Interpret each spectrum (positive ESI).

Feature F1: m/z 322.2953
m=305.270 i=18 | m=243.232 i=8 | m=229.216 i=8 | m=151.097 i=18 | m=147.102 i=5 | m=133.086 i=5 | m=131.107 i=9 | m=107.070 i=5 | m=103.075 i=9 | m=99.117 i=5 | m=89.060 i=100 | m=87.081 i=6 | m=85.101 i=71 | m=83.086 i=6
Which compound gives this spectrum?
C17H40NO4+; most likely C17H36O4 as [M+NH4]+. No structure assigned. Likely class: Organooxygen compounds. (p = 0.95). Observed at 10.8 min.
Fragment ions: 83.086 C6H11+; 85.101 C6H13+; 87.081 C5H11O+; 99.117 C7H15+; 103.075 C5H11O2+; 107.070 C4H11O3+; 131.107 C7H15O2+; 147.102 C7H15O3+; 151.097 C6H15O4+; 229.216 C14H29O2+; 243.232 C15H31O2+; 305.270 C17H37O4+
Candidates for C17H36O4 [M+NH4]+, with the chance of each: CCCCCCCCCCOCCOCCOCC(C)O (in silico), p=0.16; other, p=0.84

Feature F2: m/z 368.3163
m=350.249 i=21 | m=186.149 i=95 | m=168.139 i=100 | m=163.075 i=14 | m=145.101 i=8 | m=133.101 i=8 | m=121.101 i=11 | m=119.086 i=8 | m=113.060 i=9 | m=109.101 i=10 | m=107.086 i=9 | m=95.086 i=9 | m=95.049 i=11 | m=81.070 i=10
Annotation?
C22H42NO3+; most likely C22H41NO3 as [M+H]+. No structure assigned. (p = 0.90). Observed at 10.8 min.
Fragment ions: 81.070 C6H9+; 95.049 C6H7O+; 95.086 C7H11+; 107.086 C8H11+; 109.101 C8H13+; 113.060 C6H9O2+; 119.086 C9H11+; 133.101 C10H13+; 145.101 C11H13+; 163.075 C10H11O2+; 168.139 C10H18NO+; 186.149 C10H20NO2+

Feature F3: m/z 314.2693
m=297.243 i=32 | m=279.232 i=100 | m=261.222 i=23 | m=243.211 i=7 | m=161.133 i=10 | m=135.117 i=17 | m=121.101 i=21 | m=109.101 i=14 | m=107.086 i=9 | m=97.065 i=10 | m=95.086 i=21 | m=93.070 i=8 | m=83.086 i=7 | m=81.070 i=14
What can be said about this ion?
Composition C18H36NO3+; not identified further. (p = 1.00). Observed at 10.6 min.
Fragment ions: 81.070 C6H9+; 83.086 C6H11+; 93.070 C7H9+; 95.086 C7H11+; 97.065 C6H9O+; 107.086 C8H11+; 109.101 C8H13+; 135.117 C10H15+; 161.133 C12H17+; 243.211 C18H27+; 261.222 C18H29O+; 279.232 C18H31O2+; 297.243 C18H33O3+

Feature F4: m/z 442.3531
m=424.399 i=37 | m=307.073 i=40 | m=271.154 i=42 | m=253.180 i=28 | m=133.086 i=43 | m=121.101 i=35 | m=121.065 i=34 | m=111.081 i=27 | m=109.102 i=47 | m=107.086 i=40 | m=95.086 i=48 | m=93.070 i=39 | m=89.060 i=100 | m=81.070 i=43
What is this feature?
C25H48NO5+; most likely C25H44O5 as [M+NH4]+. No structure assigned. (p = 0.94). Observed at 10.8 min.
Fragment ions: 81.070 C6H9+; 93.070 C7H9+; 95.086 C7H11+; 107.086 C8H11+; 109.102 C8H13+; 111.081 C7H11O+; 121.065 C8H9O+; 253.180 C15H25O3+; 271.154 C14H23O5+

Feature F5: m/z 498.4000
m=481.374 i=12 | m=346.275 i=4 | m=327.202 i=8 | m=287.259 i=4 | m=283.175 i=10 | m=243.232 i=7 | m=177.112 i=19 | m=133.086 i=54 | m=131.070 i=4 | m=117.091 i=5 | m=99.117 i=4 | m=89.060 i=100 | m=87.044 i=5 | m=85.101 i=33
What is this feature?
C25H56NO8+; most likely C25H52O8 as [M+NH4]+. No structure assigned. (p = 0.97). Observed at 10.7 min.
Fragment ions: 85.101 C6H13+; 87.044 C4H7O2+; 89.060 C4H9O2+; 117.091 C6H13O2+; 133.086 C6H13O3+; 177.112 C8H17O4+; 243.232 C15H31O2+; 283.175 C12H27O7+; 327.202 C14H31O8+; 481.374 C25H53O8+
Candidates for C25H52O8 [M+NH4]+, with the chance of each: CCCCCCCCCCCOCCOCCOCCOCCOCCOCCOCCO, p=0.53; other, p=0.47

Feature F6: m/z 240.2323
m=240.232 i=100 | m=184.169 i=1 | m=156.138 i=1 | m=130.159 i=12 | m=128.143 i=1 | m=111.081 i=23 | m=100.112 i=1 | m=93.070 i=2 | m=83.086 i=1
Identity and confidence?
Composition C15H30NO+; not identified further. (p = 1.00). Observed at 10.6 min.
Fragment ions: 93.070 C7H9+; 100.112 C6H14N+; 111.081 C7H11O+; 128.143 C8H18N+; 130.159 C8H20N+; 184.169 C11H22NO+; 240.232 C15H30NO+ (precursor)

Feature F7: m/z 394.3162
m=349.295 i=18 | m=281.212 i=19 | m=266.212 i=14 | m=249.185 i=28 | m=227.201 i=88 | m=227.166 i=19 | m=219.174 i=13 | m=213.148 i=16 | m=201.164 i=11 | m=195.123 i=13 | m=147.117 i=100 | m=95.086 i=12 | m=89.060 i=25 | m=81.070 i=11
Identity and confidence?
C20H44NO6+; most likely C20H40O6 as [M+NH4]+. No structure assigned. Likely class: Fatty Acyls. (p = 0.92). Observed at 10.7 min.
Fragment ions: 81.070 C6H9+; 89.060 C4H9O2+; 95.086 C7H11+; 147.117 C11H15+; 195.123 C8H19O5+; 201.164 C15H21+; 213.148 C12H21O3+; 281.212 C17H29O3+; 349.295 C19H41O5+
Candidates for C20H40O6 [M+NH4]+, with the chance of each: 2-[2-[2-(2-hydroxyethoxy)ethoxy]ethoxy]ethyl dodecanoate, CCCCCCCCCCCC(=O)OCCOCCOCCOCCO, p=0.26; other, p=0.74

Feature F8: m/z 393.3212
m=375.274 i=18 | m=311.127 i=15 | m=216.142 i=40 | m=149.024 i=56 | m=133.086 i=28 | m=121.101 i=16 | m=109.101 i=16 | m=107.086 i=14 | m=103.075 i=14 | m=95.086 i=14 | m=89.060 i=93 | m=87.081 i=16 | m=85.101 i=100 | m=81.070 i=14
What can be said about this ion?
C21H45O6+; most likely C21H44O6 as [M+H]+. No structure assigned. (p = 0.93). Observed at 10.7 min.
Fragment ions: 81.070 C6H9+; 85.101 C6H13+; 87.081 C5H11O+; 95.086 C7H11+; 103.075 C5H11O2+; 107.086 C8H11+; 109.101 C8H13+

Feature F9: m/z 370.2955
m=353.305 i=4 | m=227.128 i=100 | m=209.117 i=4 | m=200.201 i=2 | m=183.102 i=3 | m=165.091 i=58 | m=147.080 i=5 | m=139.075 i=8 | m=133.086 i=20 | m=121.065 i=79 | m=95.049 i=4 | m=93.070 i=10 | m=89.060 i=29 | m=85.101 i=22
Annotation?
C21H40NO4+; most likely C21H36O4 as [M+NH4]+. No structure assigned. (p = 0.99). Observed at 10.8 min.
Fragment ions: 85.101 C6H13+; 93.070 C7H9+; 95.049 C6H7O+; 121.065 C8H9O+; 139.075 C8H11O2+; 147.080 C10H11O+; 165.091 C10H13O2+; 227.128 C12H19O4+
Candidates for C21H36O4 [M+NH4]+, with the chance of each: CCCCCCC(C)(C)c1ccc(OCCOCCOCCO)cc1, p=0.29; other, p=0.71

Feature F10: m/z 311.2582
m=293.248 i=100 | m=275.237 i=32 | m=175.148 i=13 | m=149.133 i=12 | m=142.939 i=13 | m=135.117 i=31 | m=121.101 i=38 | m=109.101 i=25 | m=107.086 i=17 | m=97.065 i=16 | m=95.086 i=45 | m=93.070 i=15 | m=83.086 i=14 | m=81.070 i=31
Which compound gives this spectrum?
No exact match. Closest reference: FA 20:2 ([M+H]+ 309.2788), shifted by +1.9793 (+O -CH2). Likely C19H34O3, observed as [M+H]+. The scaffold is a hypothesis. Observed at 10.8 min.
Fragment ions: 81.070 C6H9+; 83.086 C6H11+; 93.070 C7H9+; 95.086 C7H11+; 97.065 C6H9O+; 107.086 C8H11+; 109.101 C8H13+; 135.117 C10H15+; 149.133 C11H17+; 275.237 C19H31O+; 293.248 C19H33O2+

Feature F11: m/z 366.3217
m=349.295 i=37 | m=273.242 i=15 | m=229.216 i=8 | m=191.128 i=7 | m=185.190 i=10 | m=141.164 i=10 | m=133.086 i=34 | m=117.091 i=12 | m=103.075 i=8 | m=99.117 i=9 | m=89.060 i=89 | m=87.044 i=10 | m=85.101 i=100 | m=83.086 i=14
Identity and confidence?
C19H44NO5+; most likely C19H40O5 as [M+NH4]+. No structure assigned. (p = 0.99). Observed at 10.6 min.
Fragment ions: 83.086 C6H11+; 85.101 C6H13+; 87.044 C4H7O2+; 99.117 C7H15+; 103.075 C5H11O2+; 117.091 C6H13O2+; 141.164 C10H21+; 185.190 C12H25O+; 191.128 C9H19O4+; 273.242 C16H33O3+; 349.295 C19H41O5+

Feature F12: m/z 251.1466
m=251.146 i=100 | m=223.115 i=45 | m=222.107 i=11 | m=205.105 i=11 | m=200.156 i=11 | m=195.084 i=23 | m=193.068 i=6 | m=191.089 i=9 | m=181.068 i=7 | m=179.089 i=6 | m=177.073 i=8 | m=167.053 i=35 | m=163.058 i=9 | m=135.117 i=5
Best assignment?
Ion formula probably C15H23OS+. (p = 0.81). Observed at 10.6 min.
Fragment ions: 135.117 C10H15+; 163.058 C10H11S+; 167.053 C9H11OS+; 177.073 C11H13S+; 179.089 C11H15S+; 181.068 C10H13OS+; 191.089 C12H15S+; 193.068 C11H13OS+; 195.084 C11H15OS+; 200.156 C15H20+•; 205.105 C13H17S+; 222.107 C13H18OS+•; 223.115 C13H19OS+; 251.146 C15H23OS+ (precursor)

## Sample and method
Source given for the study: environmental samples
Acquired on: Q Exactive
Study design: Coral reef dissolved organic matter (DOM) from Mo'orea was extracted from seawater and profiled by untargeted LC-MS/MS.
Method: Q Exactive LC-MS/MS, PPL extract
Setting: coral reef, Mo'orea
Material: seawater DOM (PPL extract)
Project: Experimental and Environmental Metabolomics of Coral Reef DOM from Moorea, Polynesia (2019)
